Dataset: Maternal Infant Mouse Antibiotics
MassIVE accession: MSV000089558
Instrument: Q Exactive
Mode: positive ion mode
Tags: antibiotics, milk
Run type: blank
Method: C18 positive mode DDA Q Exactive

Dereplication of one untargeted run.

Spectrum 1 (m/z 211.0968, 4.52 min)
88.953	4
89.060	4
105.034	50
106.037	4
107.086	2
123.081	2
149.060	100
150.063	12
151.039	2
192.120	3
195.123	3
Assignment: Likely formula C11H14O4 ([M+H]+, ion C11H15O4+). Likely class: Benzene and substituted derivatives.
Ranked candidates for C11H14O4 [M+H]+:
2-(2-Hydroxyethoxy)ethyl benzoate, O=C(OCCOCCO)c1ccccc1 56%
none of these 44%
Peak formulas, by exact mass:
149.060 C9H9O2+
105.034 C7H5O+
89.060 C4H9O2+

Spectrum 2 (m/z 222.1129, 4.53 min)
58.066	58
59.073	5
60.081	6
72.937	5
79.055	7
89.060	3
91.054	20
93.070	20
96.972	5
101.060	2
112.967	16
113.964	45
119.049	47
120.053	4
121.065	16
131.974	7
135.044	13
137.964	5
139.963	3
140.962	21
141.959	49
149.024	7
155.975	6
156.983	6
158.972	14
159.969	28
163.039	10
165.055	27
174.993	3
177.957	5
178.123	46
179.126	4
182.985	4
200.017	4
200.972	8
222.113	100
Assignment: Ion formula C12H16NO3+; adduct and structure open.
Peak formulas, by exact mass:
222.113 precursor
178.123 C11H16NO+
165.055 C9H9O3+
163.039 C9H7O3+
149.024 C8H5O3+
135.044 C8H7O2+
121.065 C8H9O+
119.049 C8H7O+
101.060 C5H9O2+
93.070 C7H9+
91.054 C7H7+
79.055 C6H7+
60.081 C3H10N+
58.066 C3H8N+

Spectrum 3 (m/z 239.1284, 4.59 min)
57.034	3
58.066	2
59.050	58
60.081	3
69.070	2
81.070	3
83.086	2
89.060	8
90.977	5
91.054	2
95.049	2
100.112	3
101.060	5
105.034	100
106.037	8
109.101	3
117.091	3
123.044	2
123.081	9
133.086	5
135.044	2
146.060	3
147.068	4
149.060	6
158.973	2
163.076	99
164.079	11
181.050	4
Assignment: Likely formula C13H18O4 ([M+H]+, ion C13H19O4+).
Ranked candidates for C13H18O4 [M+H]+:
2-[2-(2-methoxyethoxy)ethoxy]-1-phenylethanone, COCCOCCOCC(=O)c1ccccc1 14%
1-(2-hydroxypropoxy)propan-2-yl benzoate, CC(O)COCC(C)OC(=O)c1ccccc1 9%
none of these 77%
Peak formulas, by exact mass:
163.076 C10H11O2+
149.060 C9H9O2+
133.086 C6H13O3+
123.081 C8H11O+
105.034 C7H5O+
101.060 C5H9O2+
89.060 C4H9O2+
59.050 C3H7O+

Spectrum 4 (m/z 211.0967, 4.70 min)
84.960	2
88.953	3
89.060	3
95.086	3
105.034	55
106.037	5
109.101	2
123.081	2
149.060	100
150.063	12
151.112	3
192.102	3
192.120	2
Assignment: Likely formula C11H14O4 ([M+H]+, ion C11H15O4+). Likely class: Benzene and substituted derivatives.
Ranked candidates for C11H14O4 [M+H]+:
2-(2-Hydroxyethoxy)ethyl benzoate, O=C(OCCOCCO)c1ccccc1 56%
none of these 44%
Peak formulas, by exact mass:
149.060 C9H9O2+
105.034 C7H5O+

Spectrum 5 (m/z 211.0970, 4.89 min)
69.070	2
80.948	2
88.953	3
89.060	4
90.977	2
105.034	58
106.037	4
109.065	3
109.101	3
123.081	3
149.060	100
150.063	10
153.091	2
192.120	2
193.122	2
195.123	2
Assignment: Likely formula C11H14O4 ([M+H]+, ion C11H15O4+). Likely class: Benzene and substituted derivatives.
Ranked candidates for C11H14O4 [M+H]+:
2-(2-Hydroxyethoxy)ethyl benzoate, O=C(OCCOCCO)c1ccccc1 56%
none of these 44%
Peak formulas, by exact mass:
149.060 C9H9O2+
105.034 C7H5O+
89.060 C4H9O2+

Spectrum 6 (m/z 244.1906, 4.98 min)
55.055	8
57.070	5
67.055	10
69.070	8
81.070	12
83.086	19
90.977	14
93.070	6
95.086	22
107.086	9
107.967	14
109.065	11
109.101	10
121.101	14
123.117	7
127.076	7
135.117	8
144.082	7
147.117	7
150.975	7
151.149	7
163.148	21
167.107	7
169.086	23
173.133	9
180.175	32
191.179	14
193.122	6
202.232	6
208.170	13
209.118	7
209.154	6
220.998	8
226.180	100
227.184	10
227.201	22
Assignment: Likely formula C13H25NO3 ([M+H]+, ion C13H26NO3+).
Peak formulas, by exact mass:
226.180 C13H24NO2+
209.154 C13H21O2+
208.170 C13H22NO+
180.175 C12H22N+
173.133 C13H17+
167.107 C10H15O2+
163.148 C12H19+
151.149 C11H19+
147.117 C11H15+
135.117 C10H15+
127.076 C7H11O2+
123.117 C9H15+
121.101 C9H13+
109.101 C8H13+
109.065 C7H9O+
107.086 C8H11+
95.086 C7H11+
93.070 C7H9+
83.086 C6H11+
81.070 C6H9+
69.070 C5H9+
67.055 C5H7+
57.070 C4H9+
55.055 C4H7+

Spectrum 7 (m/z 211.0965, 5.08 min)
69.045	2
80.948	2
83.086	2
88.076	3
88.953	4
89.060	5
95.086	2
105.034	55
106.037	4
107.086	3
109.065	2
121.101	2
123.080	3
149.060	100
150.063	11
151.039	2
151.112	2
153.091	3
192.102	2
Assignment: Likely formula C11H14O4 ([M+H]+, ion C11H15O4+). Likely class: Benzene and substituted derivatives.
Ranked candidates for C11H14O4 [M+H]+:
2-(2-Hydroxyethoxy)ethyl benzoate, O=C(OCCOCCO)c1ccccc1 55%
none of these 45%
Peak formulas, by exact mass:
149.060 C9H9O2+
105.034 C7H5O+
89.060 C4H9O2+

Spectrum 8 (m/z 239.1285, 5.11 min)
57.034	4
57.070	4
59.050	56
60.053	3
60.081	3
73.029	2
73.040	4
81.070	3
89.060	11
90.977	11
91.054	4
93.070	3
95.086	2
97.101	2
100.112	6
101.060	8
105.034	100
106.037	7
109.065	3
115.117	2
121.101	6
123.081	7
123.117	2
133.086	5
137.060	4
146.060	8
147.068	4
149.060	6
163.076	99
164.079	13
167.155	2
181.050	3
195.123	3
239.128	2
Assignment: Likely formula C13H18O4 ([M+H]+, ion C13H19O4+).
Ranked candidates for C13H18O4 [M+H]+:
2-[2-(2-methoxyethoxy)ethoxy]-1-phenylethanone, COCCOCCOCC(=O)c1ccccc1 14%
1-(2-hydroxypropoxy)propan-2-yl benzoate, CC(O)COCC(C)OC(=O)c1ccccc1 9%
none of these 77%
Peak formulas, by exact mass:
239.128 precursor
163.076 C10H11O2+
149.060 C9H9O2+
133.086 C6H13O3+
123.081 C8H11O+
121.101 C9H13+
105.034 C7H5O+
101.060 C5H9O2+
89.060 C4H9O2+
59.050 C3H7O+
57.034 C3H5O+

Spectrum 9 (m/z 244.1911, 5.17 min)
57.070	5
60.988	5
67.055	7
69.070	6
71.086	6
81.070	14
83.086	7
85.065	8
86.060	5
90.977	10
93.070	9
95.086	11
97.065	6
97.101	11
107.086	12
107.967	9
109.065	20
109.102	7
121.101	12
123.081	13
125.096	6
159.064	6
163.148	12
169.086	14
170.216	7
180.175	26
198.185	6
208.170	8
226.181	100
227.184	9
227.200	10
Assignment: Likely formula C13H25NO3 ([M+H]+, ion C13H26NO3+). Likely class: Fatty Acyls.
Ranked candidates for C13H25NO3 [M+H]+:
13-amino-13-oxotridecanoic acid, NC(=O)CCCCCCCCCCCC(=O)O (in silico) 21%
none of these 79%
Peak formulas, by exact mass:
226.181 C13H24NO2+
208.170 C13H22NO+
198.185 C12H24NO+
180.175 C12H22N+
163.148 C12H19+
125.096 C8H13O+
123.081 C8H11O+
121.101 C9H13+
109.102 C8H13+
109.065 C7H9O+
107.086 C8H11+
97.101 C7H13+
97.065 C6H9O+
95.086 C7H11+
93.070 C7H9+
86.060 C4H8NO+
85.065 C5H9O+
83.086 C6H11+
81.070 C6H9+
71.086 C5H11+
69.070 C5H9+
67.055 C5H7+
57.070 C4H9+

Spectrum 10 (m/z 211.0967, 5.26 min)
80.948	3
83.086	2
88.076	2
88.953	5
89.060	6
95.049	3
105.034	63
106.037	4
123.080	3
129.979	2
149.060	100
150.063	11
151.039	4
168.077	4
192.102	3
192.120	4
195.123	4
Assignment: Likely formula C11H14O4 ([M+H]+, ion C11H15O4+). Likely class: Benzene and substituted derivatives.
Ranked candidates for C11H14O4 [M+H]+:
2-(2-Hydroxyethoxy)ethyl benzoate, O=C(OCCOCCO)c1ccccc1 55%
none of these 45%
Peak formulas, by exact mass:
151.039 C8H7O3+
149.060 C9H9O2+
105.034 C7H5O+
89.060 C4H9O2+

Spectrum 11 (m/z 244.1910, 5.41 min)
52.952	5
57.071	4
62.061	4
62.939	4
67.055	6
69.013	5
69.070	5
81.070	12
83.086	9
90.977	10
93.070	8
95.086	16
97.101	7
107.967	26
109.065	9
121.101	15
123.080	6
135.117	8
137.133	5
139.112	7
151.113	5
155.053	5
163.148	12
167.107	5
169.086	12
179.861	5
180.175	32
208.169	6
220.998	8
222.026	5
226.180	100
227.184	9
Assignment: Likely formula C13H25NO3 ([M+H]+, ion C13H26NO3+). Likely class: Fatty Acyls.
Ranked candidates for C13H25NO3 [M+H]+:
13-amino-13-oxotridecanoic acid, NC(=O)CCCCCCCCCCCC(=O)O (in silico) 13%
N-Undecanoylglycine, CCCCCCCCCCC(=O)NCC(=O)O 5%
none of these 82%
Peak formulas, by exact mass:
226.180 C13H24NO2+
208.169 C13H22NO+
180.175 C12H22N+
167.107 C10H15O2+
163.148 C12H19+
151.113 C10H15O+
139.112 C9H15O+
137.133 C10H17+
135.117 C10H15+
123.080 C8H11O+
121.101 C9H13+
109.065 C7H9O+
97.101 C7H13+
95.086 C7H11+
93.070 C7H9+
83.086 C6H11+
81.070 C6H9+
69.070 C5H9+
67.055 C5H7+
62.061 C2H8NO+
57.071 C4H9+

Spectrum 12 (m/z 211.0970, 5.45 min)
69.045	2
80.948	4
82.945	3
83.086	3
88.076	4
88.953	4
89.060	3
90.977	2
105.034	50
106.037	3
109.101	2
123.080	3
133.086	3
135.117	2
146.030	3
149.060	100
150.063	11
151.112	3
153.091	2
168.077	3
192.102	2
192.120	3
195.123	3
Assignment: Likely formula C11H14O4 ([M+H]+, ion C11H15O4+). Likely class: Benzene and substituted derivatives.
Ranked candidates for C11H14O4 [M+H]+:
2-(2-Hydroxyethoxy)ethyl benzoate, O=C(OCCOCCO)c1ccccc1 55%
none of these 45%
Peak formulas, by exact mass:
149.060 C9H9O2+
105.034 C7H5O+

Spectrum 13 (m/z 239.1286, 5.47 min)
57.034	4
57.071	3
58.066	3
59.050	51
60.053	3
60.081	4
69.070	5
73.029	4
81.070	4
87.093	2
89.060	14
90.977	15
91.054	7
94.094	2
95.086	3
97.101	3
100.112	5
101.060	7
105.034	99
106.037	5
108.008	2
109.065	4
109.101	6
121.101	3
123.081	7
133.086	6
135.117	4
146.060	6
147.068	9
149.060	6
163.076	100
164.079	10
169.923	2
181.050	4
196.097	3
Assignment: Likely formula C13H18O4 ([M+H]+, ion C13H19O4+).
Ranked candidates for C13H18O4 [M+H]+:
2-[2-(2-methoxyethoxy)ethoxy]-1-phenylethanone, COCCOCCOCC(=O)c1ccccc1 14%
1-(2-hydroxypropoxy)propan-2-yl benzoate, CC(O)COCC(C)OC(=O)c1ccccc1 9%
none of these 77%
Peak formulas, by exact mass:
163.076 C10H11O2+
149.060 C9H9O2+
133.086 C6H13O3+
123.081 C8H11O+
109.101 C8H13+
105.034 C7H5O+
101.060 C5H9O2+
91.054 C7H7+
89.060 C4H9O2+
69.070 C5H9+
59.050 C3H7O+

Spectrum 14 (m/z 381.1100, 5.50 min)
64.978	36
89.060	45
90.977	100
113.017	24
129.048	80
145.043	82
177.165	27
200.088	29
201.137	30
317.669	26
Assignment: Unassigned.

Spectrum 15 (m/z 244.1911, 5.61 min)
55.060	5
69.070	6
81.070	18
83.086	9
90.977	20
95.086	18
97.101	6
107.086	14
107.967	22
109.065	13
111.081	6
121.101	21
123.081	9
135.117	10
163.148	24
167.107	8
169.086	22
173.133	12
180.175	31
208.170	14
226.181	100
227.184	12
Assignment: Likely formula C13H25NO3 ([M+H]+, ion C13H26NO3+).
Ranked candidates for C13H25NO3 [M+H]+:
12-formamidododecanoic acid, O=CNCCCCCCCCCCCC(=O)O 21%
13-amino-8-oxotridecanoic acid, NCCCCCC(=O)CCCCCCC(=O)O 4%
N-Undecanoylglycine, CCCCCCCCCCC(=O)NCC(=O)O 3%
none of these 72%
Peak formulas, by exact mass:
226.181 C13H24NO2+
208.170 C13H22NO+
180.175 C12H22N+
173.133 C13H17+
167.107 C10H15O2+
163.148 C12H19+
135.117 C10H15+
123.081 C8H11O+
121.101 C9H13+
111.081 C7H11O+
109.065 C7H9O+
107.086 C8H11+
97.101 C7H13+
95.086 C7H11+
83.086 C6H11+
81.070 C6H9+
69.070 C5H9+

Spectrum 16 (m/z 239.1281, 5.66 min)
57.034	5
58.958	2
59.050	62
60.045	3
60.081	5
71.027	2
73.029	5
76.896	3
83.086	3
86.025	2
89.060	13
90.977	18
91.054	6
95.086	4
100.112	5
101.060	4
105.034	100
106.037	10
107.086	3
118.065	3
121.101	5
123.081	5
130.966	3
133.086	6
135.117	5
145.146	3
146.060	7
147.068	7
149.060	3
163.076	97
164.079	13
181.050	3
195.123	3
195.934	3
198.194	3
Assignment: Likely formula C13H18O4 ([M+H]+, ion C13H19O4+).
Ranked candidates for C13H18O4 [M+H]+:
2-[2-(2-methoxyethoxy)ethoxy]-1-phenylethanone, COCCOCCOCC(=O)c1ccccc1 14%
1-(2-hydroxypropoxy)propan-2-yl benzoate, CC(O)COCC(C)OC(=O)c1ccccc1 9%
none of these 77%
Peak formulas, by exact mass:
163.076 C10H11O2+
135.117 C10H15+
133.086 C6H13O3+
123.081 C8H11O+
121.101 C9H13+
105.034 C7H5O+
101.060 C5H9O2+
95.086 C7H11+
91.054 C7H7+
89.060 C4H9O2+
73.029 C3H5O2+
59.050 C3H7O+
57.034 C3H5O+

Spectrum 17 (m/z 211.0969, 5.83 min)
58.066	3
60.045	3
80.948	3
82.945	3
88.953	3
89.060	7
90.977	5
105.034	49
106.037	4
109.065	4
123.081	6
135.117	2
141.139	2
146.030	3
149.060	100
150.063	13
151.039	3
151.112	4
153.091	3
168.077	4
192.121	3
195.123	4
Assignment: Likely formula C11H14O4 ([M+H]+, ion C11H15O4+). Likely class: Benzene and substituted derivatives.
Ranked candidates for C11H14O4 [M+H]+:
2-(2-Hydroxyethoxy)ethyl benzoate, O=C(OCCOCCO)c1ccccc1 55%
none of these 45%
Peak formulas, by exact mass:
149.060 C9H9O2+
123.081 C8H11O+
105.034 C7H5O+
89.060 C4H9O2+

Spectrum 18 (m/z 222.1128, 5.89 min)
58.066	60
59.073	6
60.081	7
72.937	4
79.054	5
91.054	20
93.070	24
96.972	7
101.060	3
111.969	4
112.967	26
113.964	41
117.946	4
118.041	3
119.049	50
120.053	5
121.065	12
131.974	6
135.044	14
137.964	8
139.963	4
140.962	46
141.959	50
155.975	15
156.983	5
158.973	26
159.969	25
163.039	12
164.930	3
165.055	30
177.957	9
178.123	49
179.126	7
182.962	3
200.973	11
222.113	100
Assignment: Ion formula C12H16NO3+; adduct and structure open.
Peak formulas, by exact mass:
222.113 precursor
178.123 C11H16NO+
165.055 C9H9O3+
163.039 C9H7O3+
135.044 C8H7O2+
121.065 C8H9O+
119.049 C8H7O+
101.060 C5H9O2+
93.070 C7H9+
91.054 C7H7+
79.054 C6H7+
60.081 C3H10N+
58.066 C3H8N+
